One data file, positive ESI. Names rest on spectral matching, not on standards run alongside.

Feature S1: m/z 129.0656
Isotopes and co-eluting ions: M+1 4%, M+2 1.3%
56.050 30, 83.060 999 [C4H7N2+ loss of CH2O2], 112.100 118, 112.112 20, 129.066 328 [precursor]
Which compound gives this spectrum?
C5H9N2O2+; most likely C5H8N2O2 as [M+H]+. No structure assigned. Class: Carboxylic acids and derivatives. Estimated probability 0.96. Retention time: 553 s. Collision energy 50.
Candidates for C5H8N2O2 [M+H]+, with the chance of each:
3-methyl-4,5-dihydro-1H-pyrazole-5-carboxylic acid, CC1=NNC(C(=O)O)C1: 0.10
2-Amino-4-cyanobutanoic acid, N#CCCC(N)C(=O)O: 0.06
2-methyl-4,5-dihydro-1H-imidazole-5-carboxylic acid, CC1=NCC(C(=O)O)N1: 0.05
1,4,5,6-tetrahydropyridazine-6-carboxylic acid, O=C(O)C1CCC=NN1: 0.04
not listed: 0.75

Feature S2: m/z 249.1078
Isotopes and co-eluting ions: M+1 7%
56.049 390 [C3H6N+ loss of C6H11NO6], 57.011 376, 74.060 998 [C3H8NO+ loss of C6H9NO5], 84.044 999 [C4H6NO+ loss of C5H11NO5], 120.067 431, 145.060 405 [C5H9N2O3+ loss of C4H8O3]
What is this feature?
C9H17N2O6+; most likely C9H16N2O6 as [M+H]+. No structure assigned. Class: Carboxylic acids and derivatives. Estimated probability 0.97. Retention time: 719 s. Collision energy 50.
Candidates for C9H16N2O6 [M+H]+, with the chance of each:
gamma-glutamylthreonine, CC(O)C(NC(=O)CCC(N)C(=O)O)C(=O)O: 0.10
Glu-Thr, CC(O)C(NC(=O)C(N)CCC(=O)O)C(=O)O: 0.08
not listed: 0.82

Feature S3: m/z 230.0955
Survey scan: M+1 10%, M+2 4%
60.081 295 [C3H10N+ protonated trimethylamine], 67.042 38, 68.049 96 [C4H6N+ loss of C5H10N2O2S], 69.057 147, 86.006 36 [C3H4NS+ loss of C6H12N2O2], 100.022 102 [C4H6NS+ loss of C5H10N2O2], 127.032 999 [C5H7N2S+ loss of C4H9NO2], 143.028 30 [C5H7N2OS+ loss of C4H9NO], 186.106 296 [C8H16N3S+ loss of CO2], 230.096 49 [precursor]
What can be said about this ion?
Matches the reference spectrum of Ergothioneine. Formula C9H15N3O2S, ion [M+H]+, structure C[N+](C)(C)C(Cc1c[nH]c(=S)[nH]1)C(=O)[O-]. Stereochemistry is not determined. Belongs to Organic acids and derivatives / Carboxylic acids and derivatives. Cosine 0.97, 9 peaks. Retention time: 531 s. Collision energy 50.

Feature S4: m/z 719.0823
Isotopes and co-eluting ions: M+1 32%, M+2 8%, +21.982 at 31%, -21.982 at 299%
119.010 577 [C5H4NaO2+], 120.966 659, 159.028 493, 234.998 625, 371.035 999, 583.506 255
Best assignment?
Composition C20H26N8NaO16P2+; not identified further. Class: Purine nucleotides. Estimated probability 0.98. Retention time: 717 s. Collision energy 50.

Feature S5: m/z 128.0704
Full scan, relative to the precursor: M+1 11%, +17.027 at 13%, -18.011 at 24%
55.054 187 [C4H7+ loss of C2H3NO2], 82.065 722 [C5H8N+ loss of CH2O2], 128.071 999 [precursor]
Identity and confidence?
Composition C6H10NO2+; not identified further. Estimated probability 1.00. Retention time: 614 s. Collision energy 50.
Candidates, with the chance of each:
O=C(O)C1=NCCCC1 as [M+H]+: 0.31
Isoguvacine, O=C(O)C1=CCNCC1 as [M+H]+: 0.07
O=C(O)C1CCC(O)CN1 as [M+H-H2O]+: 0.04
4-Methylene-proline, C=C1CNC(C(=O)O)C1 as [M+H]+: 0.04
not listed: 0.54

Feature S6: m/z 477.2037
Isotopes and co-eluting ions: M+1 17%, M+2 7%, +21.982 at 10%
70.065 34, 84.081 22, 88.076 63 [C4H10NO+], 112.099 26, 131.118 132 [C6H15N2O+], 152.037 39, 239.106 999
Annotation?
Composition C16H37N4O8S2+; not identified further. Class: Diazinanes. Estimated probability 0.99. Retention time: 582 s. Collision energy 50.

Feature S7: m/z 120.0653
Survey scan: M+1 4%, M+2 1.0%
46.029 30, 56.049 759 [C3H6N+ loss of CH2O2 + H2O], 57.034 62 [C3H5O+ loss of CH5NO2], 74.060 999 [C3H8NO+ loss of CH2O2], 84.045 49 [C4H6NO+ loss of 2 H2O], 102.055 248 [C4H8NO2+ loss of H2O], 120.065 97 [precursor]
Identity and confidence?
C4H10NO3+; most likely C4H9NO3 as [M+H]+. No structure assigned. Class: Carboxylic acids and derivatives. Estimated probability 1.00. Retention time: 551 s. Collision energy 50.
Candidates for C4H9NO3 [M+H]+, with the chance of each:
threonine, CC(O)C(N)C(=O)O: 0.16
not listed: 0.84

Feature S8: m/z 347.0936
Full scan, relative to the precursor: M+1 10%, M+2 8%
70.065 85 [C4H8N+], 84.081 115 [C5H10N+], 97.076 81 [C5H9N2+], 112.099 215, 113.108 25 [C6H13N2+], 120.011 29 [C3H6NO2S+], 139.980 22, 152.038 30 [C4H10NO3S+ loss of C6H13NO4S], 164.037 39 [C5H10NO3S+ loss of C5H13NO4S], 192.056 81, 196.064 50 [C6H14NO4S+ loss of C4H9NO3S], 220.824 25, 221.094 119, 239.105 122 [C8H19N2O4S+ loss of C2H4O3S], 347.094 999 [precursor]
Best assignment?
C10H23N2O7S2+; most likely C10H22N2O7S2 as [M+H]+. No structure assigned. Class: Diazinanes. Estimated probability 0.97. Retention time: 676 s. Collision energy 50.
Candidates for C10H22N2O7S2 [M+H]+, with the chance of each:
O=S(=O)(O)CCOCCN1CCN(CCS(=O)(=O)O)CC1 (in silico): 0.21
O=S(=O)(O)CCOS(=O)(=O)CCN1CCN(CCO)CC1: 0.05
not listed: 0.74

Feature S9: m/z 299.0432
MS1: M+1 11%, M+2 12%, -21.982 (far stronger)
59.060 525 [C2H7N2+], 72.058 240, 85.929 251, 299.044 999 [precursor]
What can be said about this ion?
Composition C8H17KN2NaO4S+; not identified further. Another ion of the same compound would help confirm this. Estimated probability 0.96. Retention time: 589 s. Collision energy 50.

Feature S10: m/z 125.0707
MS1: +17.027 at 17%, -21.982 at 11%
44.031 261, 60.957 311, 80.050 406 [C5H6N+ loss of CH3NO], 107.060 793 [C6H7N2+ loss of H2O], 125.071 999 [precursor]
Best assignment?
C6H9N2O+; most likely C6H8N2O as [M+H]+. No structure assigned. Estimated probability 0.91. Retention time: 625 s. Collision energy 50.
Candidates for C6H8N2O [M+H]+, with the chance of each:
2,4-diaminophenol, Nc1ccc(O)c(N)c1: 0.35
not listed: 0.65

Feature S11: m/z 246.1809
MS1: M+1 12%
58.065 359 [C3H8N+ loss of C8H16N2O3], 59.073 60, 60.081 97 [C3H10N+ loss of C8H14N2O3], 82.065 47 [C5H8N+ loss of C6H16N2O3], 84.081 133 [C5H10N+ loss of C6H14N2O3], 98.096 35, 100.076 999 [C5H10NO+ loss of C6H14N2O2], 117.102 637 [C5H13N2O+ loss of C6H11NO2], 118.086 79 [C5H12NO2+ loss of C6H12N2O], 128.071 28, 169.097 28, 228.170 20, 246.181 859 [precursor]
Which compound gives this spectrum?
C11H24N3O3+; most likely C11H24N3O3 as [M]+. No structure assigned. Class: Carboxylic acids and derivatives. Estimated probability 0.70. Retention time: 747 s. Collision energy 50.
Candidates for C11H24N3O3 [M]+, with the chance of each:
C[N+](C)(C)CC(=O)NCCCCC(N)C(=O)O: 0.22
C[N+](C)(C)CC(=O)NC(CCCCN)C(=O)O (in silico): 0.12
not listed: 0.66

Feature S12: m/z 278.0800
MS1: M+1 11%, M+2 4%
58.065 61 [C3H8N+], 60.081 497 [C3H10N+], 68.050 100 [C4H6N+], 95.060 999 [C5H7N2+ loss of C4H9NO5S], 111.056 103 [C5H7N2O+ loss of C4H9NO4S], 139.051 70 [C6H7N2O2+ loss of C3H9NO3S], 148.949 33, 154.134 268 [C8H16N3+ loss of CO5S], 191.010 32, 198.123 359 [C9H16N3O2+ loss of SO3], 278.081 331 [precursor]
Best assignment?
C9H16N3O5S+; most likely C9H16N3O5S as [M]+. No structure assigned. Class: Carboxylic acids and derivatives. Estimated probability 0.93. Retention time: 744 s. Collision energy 50.
Candidates, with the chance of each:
C[N+](C)(C)C(Cc1cnc(S(=O)(=O)O)[nH]1)C(=O)[O-] as [M]+: 0.15
C[N+](C)(C)C(Cc1cn(S(=O)(=O)O)cn1)C(=O)O as [M]+ (in silico): 0.09
not listed: 0.76

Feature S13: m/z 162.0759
57.034 392 [C3H5O+ loss of C3H7NO3], 60.081 968 [C3H10N+ loss of C3H2O4], 85.028 498 [C4H5O2+ loss of C2H7NO2], 103.039 999 [C4H7O3+ loss of C2H5NO], 153.009 240
Identity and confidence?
Composition C6H12NO4+; not identified further. Estimated probability 0.99. Retention time: 552 s. Collision energy 50.

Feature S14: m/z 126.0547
44.049 999 [C2H6N+ loss of C4H2O2], 55.995 26, 56.932 27, 80.050 39, 80.942 23, 108.011 603, 108.044 177 [C6H6NO+ loss of H2O], 126.055 86 [precursor]
Which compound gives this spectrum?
Composition C6H8NO2+; not identified further. Estimated probability 0.99. Retention time: 550 s. Collision energy 50.
Candidates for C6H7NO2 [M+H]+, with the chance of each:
4-Aminocatechol, Nc1ccc(O)c(O)c1: 0.08
3-Hydroxypyridine-2-methanol, OCc1ncccc1O: 0.04
not listed: 0.88

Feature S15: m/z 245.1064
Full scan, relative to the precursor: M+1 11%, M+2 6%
58.065 143 [C3H8N+ loss of C6H9N3O2S], 59.073 150, 60.081 142 [C3H10N+ loss of C6H7N3O2S], 67.041 114, 77.105 110, 103.104 103, 113.108 468 [C6H13N2+ loss of C3H4N2O2S], 125.017 259 [C5H5N2S+ loss of C4H12N2O2], 184.090 999 [C8H14N3S+ loss of CH3NO2]
Which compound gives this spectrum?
Composition C9H17N4O2S+; not identified further. Estimated probability 0.95. Retention time: 528 s. Collision energy 50.

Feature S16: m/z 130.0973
41.039 288 [C3H5+ loss of C2H7N3O], 42.034 107 [C2H4N+ loss of C3H8N2O], 43.054 92 [C3H7+ loss of C2H5N3O], 57.070 931 [C4H9+ loss of CH3N3O], 60.056 534, 70.065 793 [C4H8N+ loss of CH4N2O], 71.049 999 [C4H7O+ loss of CH5N3], 74.097 485 [C4H12N+ loss of CN2O], 84.081 477, 130.098 626 [precursor]
What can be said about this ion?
Composition C5H12N3O+; not identified further. May be an in-source fragment. Estimated probability 0.98. Retention time: 785 s. Collision energy 50.

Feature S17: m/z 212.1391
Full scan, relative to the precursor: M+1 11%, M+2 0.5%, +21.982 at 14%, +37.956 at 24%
60.081 385 [C3H10N+ loss of C7H8N2O2], 68.049 65 [C4H6N+ loss of C6H12N2O2], 83.060 68 [C4H7N2+ loss of C6H11NO2], 99.055 128 [C4H7N2O+ loss of C6H11NO], 108.068 34, 109.076 221 [C6H9N2+ loss of C4H9NO2], 111.055 966 [C5H7N2O+ loss of C5H11NO], 125.071 218 [C6H9N2O+ loss of C4H9NO], 135.055 206 [C7H7N2O+ loss of C3H11NO], 153.066 999 [C7H9N2O2+ loss of C3H9N], 212.139 69 [precursor]
Identity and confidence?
Composition C10H18N3O2+; not identified further. Estimated probability 1.00. Retention time: 601 s. Collision energy 50.

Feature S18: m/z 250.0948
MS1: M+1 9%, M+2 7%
80.984 142, 143.183 128, 146.177 132, 176.059 130 [C7H11KN3+ loss of C3H6O2], 191.081 999, 250.095 155 [precursor]
Which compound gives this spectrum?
Composition C10H17KN3O2+; not identified further. Another ion of the same compound would help confirm this. Estimated probability 0.98. Retention time: 600 s. Collision energy 50.

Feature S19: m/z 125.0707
80.049 613 [C5H6N+ loss of CH3NO], 82.065 314 [C5H8N+ loss of HNCO], 107.060 999 [C6H7N2+ loss of H2O], 125.071 829 [precursor]
Identity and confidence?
C6H9N2O+; most likely C6H8N2O as [M+H]+. No structure assigned. Estimated probability 0.96. Retention time: 701 s. Collision energy 50.
Candidates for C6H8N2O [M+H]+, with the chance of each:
2,4-diaminophenol, Nc1ccc(O)c(N)c1: 0.21
not listed: 0.79

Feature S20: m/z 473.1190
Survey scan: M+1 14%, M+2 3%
60.081 38, 81.033 514 [C5H5O+], 86.096 305 [C5H12N+], 104.107 27, 125.000 105, 184.073 999 [C5H15NO4P+], 184.132 30, 246.028 115, 264.099 506 [C10H19NO5P+], 264.133 35, 285.286 22, 344.066 380 [C10H20NO8P2+ loss of C4H7N3O2]
Identity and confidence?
C14H27N4O10P2+; most likely C14H26N4O10P2 as [M+H]+. No structure assigned. Class: Organooxygen compounds. Estimated probability 0.78. Retention time: 780 s. Collision energy 50.
Candidates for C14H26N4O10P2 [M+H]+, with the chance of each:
C[N+](C)(C)CCOP(=O)(O)OP(=O)([O-])OCC1OC(n2ccc(N)nc2=O)CC1O: 0.31
not listed: 0.69

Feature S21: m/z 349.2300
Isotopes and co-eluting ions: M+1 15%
60.056 147, 70.065 242 [C4H8N+], 137.046 999 [C5H5N4O+], 150.021 75, 175.119 338 [C6H15N4O2+ loss of C6H14N4O2], 290.302 71
What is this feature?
Composition C12H29N8O4+; not identified further. Class: Carboxylic acids and derivatives. Estimated probability 0.98. Retention time: 788 s. Collision energy 50.
Candidates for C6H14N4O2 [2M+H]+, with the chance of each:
Arginine, NC(N)=NCCCC(N)C(=O)O: 0.30
not listed: 0.70

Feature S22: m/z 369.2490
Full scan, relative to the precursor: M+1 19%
58.065 734 [C3H8N+], 70.065 63 [C4H8N+], 71.049 27, 81.033 15, 84.081 600 [C5H10N+], 98.097 25, 116.107 95 [C6H14NO+], 126.091 29, 128.107 75 [C7H14NO+], 144.102 36 [C7H14NO2+], 150.091 21, 168.101 15, 213.123 27, 240.170 19, 241.155 280 [C12H21N2O3+ loss of C6H12N2O], 258.181 23, 296.196 23, 324.191 18, 369.249 999 [precursor]
Which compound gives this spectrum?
Tentative composition C18H33N4O4+. Estimated probability 0.77. Retention time: 704 s. Collision energy 50.

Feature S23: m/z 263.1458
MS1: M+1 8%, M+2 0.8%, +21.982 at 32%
90.055 404 [C3H8NO2+ loss of C5H11N5O2], 132.077 999 [C4H10N3O2+ loss of C4H9N3O2]
What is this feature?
Composition C8H19N6O4+; not identified further. Class: Carboxylic acids and derivatives. Estimated probability 1.00. Retention time: 541 s. Collision energy 50.

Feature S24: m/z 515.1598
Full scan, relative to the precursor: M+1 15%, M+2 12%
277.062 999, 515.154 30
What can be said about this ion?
Composition C16H36KN4O8S2+; not identified further. Another ion of the same compound would help confirm this. Estimated probability 0.98. Retention time: 585 s. Collision energy 50.

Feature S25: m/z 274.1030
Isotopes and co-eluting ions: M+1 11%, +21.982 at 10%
125.071 434 [C6H9N2O+ loss of C4H7NO5], 159.192 338, 169.060 952 [C7H9N2O3+ loss of C3H7NO3], 199.071 999 [C8H11N2O4+ loss of C2H5NO2], 261.913 365
What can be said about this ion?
Tentative composition C10H16N3O6+. Estimated probability 0.82. Retention time: 755 s. Collision energy 50.

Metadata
Organism or sample type: Homo sapiens (uninfected)
MS platform: Thermo Orbitrap Exploris 240
Health: uninfected
Time: 8 h
Material: red blood cells
Treatment: vehicle (DMSO)
Sample: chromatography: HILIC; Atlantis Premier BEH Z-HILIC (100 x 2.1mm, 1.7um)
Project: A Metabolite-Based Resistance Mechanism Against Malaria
